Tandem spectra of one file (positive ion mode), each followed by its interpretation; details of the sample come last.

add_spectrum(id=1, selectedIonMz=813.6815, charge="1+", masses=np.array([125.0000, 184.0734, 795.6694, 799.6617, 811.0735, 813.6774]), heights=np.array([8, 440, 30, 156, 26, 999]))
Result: [M+H]+ of SM 42:2;O2, C47H93N2O6P (rule-based lipid annotation). RT 473 s.

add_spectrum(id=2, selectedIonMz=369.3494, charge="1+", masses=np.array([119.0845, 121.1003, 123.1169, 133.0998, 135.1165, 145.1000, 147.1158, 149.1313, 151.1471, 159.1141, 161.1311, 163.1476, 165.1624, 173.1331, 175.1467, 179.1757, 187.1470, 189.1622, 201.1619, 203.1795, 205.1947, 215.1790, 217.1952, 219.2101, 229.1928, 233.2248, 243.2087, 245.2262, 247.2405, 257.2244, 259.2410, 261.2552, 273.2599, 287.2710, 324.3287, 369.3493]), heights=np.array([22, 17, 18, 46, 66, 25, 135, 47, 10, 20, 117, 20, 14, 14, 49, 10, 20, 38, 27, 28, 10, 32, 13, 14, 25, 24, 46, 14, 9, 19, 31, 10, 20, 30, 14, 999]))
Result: The ion is C27H45+. Class: Steroids and steroid derivatives. RT 481 s.

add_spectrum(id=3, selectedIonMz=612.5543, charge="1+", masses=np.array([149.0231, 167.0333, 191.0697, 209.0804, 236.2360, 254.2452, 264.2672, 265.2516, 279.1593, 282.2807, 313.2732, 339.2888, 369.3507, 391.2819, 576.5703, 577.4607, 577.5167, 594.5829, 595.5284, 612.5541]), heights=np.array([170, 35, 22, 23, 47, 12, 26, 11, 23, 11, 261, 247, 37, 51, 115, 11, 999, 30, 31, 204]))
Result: diacylglycerol; DG 16:0_18:1; C37H70O5; [M+NH4]+. RT 483 s.

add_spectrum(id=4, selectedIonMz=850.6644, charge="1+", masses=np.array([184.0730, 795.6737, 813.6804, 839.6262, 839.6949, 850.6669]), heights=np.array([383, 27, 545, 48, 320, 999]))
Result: Lipid: PC O-42:5 (C50H92NO7P, [M+H]+). RT 484 s.

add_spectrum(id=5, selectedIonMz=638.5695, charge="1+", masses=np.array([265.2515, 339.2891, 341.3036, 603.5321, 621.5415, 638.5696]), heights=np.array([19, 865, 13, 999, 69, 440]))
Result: Level 3: DG 18:1_18:1 | C39H72O5 | [M+NH4]+. RT 486 s.

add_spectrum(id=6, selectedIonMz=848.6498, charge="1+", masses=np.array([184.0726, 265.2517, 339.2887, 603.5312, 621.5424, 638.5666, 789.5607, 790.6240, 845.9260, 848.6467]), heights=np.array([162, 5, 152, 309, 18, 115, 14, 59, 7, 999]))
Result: ether phosphatidylcholine; PC O-42:6; C50H90NO7P; [M+H]+. RT 487 s.

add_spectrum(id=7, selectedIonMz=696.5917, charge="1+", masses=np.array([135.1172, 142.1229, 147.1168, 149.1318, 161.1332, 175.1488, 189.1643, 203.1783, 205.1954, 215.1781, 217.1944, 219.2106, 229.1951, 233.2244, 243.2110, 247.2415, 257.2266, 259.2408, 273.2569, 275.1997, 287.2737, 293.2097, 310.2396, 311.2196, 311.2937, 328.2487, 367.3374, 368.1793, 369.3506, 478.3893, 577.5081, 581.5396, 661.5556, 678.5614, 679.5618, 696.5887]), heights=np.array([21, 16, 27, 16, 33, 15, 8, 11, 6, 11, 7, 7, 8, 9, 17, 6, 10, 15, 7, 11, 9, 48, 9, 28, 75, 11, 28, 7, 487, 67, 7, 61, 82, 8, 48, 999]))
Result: Likely formula C45H74O4 ([M+NH4]+, ion C45H78NO4+). Class: Steroids and steroid derivatives. RT 489 s.

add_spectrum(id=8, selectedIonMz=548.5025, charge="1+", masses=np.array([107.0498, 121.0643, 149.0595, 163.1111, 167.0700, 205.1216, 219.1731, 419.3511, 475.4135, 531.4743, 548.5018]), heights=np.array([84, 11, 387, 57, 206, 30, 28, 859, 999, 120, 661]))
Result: The ion is C35H66NO3+. Class: Fatty Acyls. RT 493 s.

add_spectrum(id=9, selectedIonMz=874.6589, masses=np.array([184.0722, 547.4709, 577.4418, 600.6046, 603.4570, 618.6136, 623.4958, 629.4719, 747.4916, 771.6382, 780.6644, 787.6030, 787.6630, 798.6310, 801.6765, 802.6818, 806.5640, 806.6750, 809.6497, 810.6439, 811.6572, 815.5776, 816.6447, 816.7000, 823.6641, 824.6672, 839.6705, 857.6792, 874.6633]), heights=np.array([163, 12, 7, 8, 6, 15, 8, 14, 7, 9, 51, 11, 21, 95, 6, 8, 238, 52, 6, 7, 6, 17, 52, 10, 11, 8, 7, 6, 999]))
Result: No confident match or formula. RT 495 s.

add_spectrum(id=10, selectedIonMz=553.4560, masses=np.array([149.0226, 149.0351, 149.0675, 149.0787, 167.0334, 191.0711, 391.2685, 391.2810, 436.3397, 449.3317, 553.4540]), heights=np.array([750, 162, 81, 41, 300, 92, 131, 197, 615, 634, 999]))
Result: Unknown. RT 496 s.

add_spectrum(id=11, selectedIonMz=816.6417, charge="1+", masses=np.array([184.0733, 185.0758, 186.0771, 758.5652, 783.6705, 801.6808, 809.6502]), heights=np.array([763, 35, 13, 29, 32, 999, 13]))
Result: Lipid: PC 38:1 (C46H90NO8P, [M+H]+). RT 499 s.

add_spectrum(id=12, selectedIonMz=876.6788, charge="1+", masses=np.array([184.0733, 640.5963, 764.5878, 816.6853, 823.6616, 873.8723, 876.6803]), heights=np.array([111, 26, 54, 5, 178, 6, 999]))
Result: Lipid: PC O-44:6 (C52H94NO7P, [M+H]+). RT 500 s.

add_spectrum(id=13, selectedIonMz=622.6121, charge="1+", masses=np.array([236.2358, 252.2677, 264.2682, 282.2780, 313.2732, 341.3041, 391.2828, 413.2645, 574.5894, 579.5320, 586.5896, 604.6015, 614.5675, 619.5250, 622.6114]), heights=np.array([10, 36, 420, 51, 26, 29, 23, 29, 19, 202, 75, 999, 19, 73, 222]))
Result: Level 3: Cer 18:1;O2/22:0 | C40H79NO3 | [M+H]+. RT 509 s.

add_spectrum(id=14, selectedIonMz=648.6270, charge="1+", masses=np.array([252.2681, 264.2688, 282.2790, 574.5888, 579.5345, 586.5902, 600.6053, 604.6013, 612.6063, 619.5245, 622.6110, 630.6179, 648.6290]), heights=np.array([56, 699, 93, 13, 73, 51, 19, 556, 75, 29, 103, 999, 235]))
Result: Level 3: Cer 18:1;O2/24:1 | C42H81NO3 | [M+H]+. RT 509 s.

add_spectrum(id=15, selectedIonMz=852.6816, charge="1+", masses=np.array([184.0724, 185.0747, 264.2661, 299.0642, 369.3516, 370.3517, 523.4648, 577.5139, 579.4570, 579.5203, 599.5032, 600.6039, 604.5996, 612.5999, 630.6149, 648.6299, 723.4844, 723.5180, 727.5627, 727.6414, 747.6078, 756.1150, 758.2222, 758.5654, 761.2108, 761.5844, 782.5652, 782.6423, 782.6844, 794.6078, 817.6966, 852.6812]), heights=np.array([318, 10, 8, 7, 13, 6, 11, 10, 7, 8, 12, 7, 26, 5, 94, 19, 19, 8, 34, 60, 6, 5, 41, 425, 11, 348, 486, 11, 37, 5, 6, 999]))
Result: ether phosphatidylcholine; PC O-42:4; C50H94NO7P; [M+H]+. Sum composition; the individual chains are not resolved. RT 510 s.

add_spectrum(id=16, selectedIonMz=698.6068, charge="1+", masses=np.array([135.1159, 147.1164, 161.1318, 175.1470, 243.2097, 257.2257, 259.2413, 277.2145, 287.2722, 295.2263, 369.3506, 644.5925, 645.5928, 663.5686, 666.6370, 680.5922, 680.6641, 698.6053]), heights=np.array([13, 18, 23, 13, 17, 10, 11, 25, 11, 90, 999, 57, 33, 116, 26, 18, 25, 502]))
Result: The ion is C45H80NO4+. Class: Steroids and steroid derivatives. RT 511 s.

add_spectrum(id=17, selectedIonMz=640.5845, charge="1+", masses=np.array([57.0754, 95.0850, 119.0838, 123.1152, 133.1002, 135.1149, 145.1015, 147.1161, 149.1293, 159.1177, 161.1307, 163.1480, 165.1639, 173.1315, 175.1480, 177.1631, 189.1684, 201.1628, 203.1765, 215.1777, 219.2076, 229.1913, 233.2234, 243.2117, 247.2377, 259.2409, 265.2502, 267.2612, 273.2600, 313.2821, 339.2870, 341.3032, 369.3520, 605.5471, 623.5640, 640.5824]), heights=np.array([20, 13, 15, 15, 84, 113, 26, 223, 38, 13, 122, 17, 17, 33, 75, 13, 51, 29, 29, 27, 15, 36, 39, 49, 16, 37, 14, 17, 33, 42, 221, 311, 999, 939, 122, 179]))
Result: Head-group and chain ions give diacylglycerol: DG 18:0_18:1, C39H74O5, [M+NH4]+. Double-bond positions are not determined. RT 513 s.

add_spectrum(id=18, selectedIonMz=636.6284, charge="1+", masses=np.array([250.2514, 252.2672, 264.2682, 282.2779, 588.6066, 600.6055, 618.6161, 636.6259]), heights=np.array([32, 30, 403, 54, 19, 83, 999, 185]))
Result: Fragments are those of a ceramide. Mass fits Cer 18:1;O2/23:0, C41H81NO3, as [M+H]+. RT 524 s.

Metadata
Run type: pooled QC
Dataset: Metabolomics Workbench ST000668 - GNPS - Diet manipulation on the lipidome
